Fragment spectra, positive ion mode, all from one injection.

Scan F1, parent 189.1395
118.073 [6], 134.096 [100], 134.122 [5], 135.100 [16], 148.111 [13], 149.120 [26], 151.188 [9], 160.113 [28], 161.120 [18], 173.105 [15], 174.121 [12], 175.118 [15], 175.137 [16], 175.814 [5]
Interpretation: Composition C12H17N2+; not identified further. Retention 10.7 min.
Annotated peaks: 134.096 C9H12N+ (loss of C3H5N); 148.111 C10H14N+ (loss of C2H3N); 160.113 C11H14N+ (loss of CH3N); 173.105 C11H13N2+ (loss of CH4)

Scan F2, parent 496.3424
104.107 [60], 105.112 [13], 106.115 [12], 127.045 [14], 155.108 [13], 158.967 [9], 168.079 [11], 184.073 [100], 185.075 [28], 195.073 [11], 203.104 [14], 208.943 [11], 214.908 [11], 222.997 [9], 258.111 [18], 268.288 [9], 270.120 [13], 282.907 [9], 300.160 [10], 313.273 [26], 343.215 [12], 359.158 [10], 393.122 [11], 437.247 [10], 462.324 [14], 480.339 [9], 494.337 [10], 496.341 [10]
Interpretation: Composition C24H51NO7P+; not identified further. Likely class: Glycerophospholipids. Retention 6.0 min.
Annotated peaks: 104.107 C5H14NO+; 203.104 C13H15O2+; 313.273 C19H37O3+

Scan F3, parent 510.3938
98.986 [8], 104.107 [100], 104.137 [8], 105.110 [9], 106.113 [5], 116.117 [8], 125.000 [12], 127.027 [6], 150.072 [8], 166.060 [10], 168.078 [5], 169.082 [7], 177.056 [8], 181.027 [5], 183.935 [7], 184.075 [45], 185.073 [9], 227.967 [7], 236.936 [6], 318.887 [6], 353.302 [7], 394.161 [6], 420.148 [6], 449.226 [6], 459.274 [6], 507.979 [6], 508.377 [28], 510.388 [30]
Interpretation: Composition C26H57NO6P+; not identified further. Likely class: Glycerophospholipids. Retention 6.7 min.
Annotated peaks: 98.986 H4O4P+; 104.107 C5H14NO+; 125.000 C2H6O4P+; 168.078 C5H15NO3P+; 510.388 precursor

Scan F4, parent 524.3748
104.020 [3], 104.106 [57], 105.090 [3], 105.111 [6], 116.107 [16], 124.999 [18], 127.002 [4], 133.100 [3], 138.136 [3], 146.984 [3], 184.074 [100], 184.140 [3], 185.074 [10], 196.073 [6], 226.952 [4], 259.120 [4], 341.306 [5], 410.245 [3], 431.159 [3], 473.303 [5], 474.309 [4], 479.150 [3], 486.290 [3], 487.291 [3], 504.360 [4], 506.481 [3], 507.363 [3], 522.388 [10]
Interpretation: Composition C26H55NO7P+; not identified further. Likely class: Glycerophospholipids. Retention 6.8 min.
Annotated peaks: 104.106 C5H14NO+; 116.107 C6H14NO+; 124.999 C2H6O4P+; 341.306 C21H41O3+

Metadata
Source given for the study: Scleractinia
Instrument: maXis
Preparation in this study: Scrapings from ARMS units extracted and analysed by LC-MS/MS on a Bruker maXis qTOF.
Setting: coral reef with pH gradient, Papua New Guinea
Method: maXis qTOF LC-MS
Material: ARMS unit scrapings
Study: Papua New Guinea pH gradient ARMS
Tags: marine, coral, ARMS
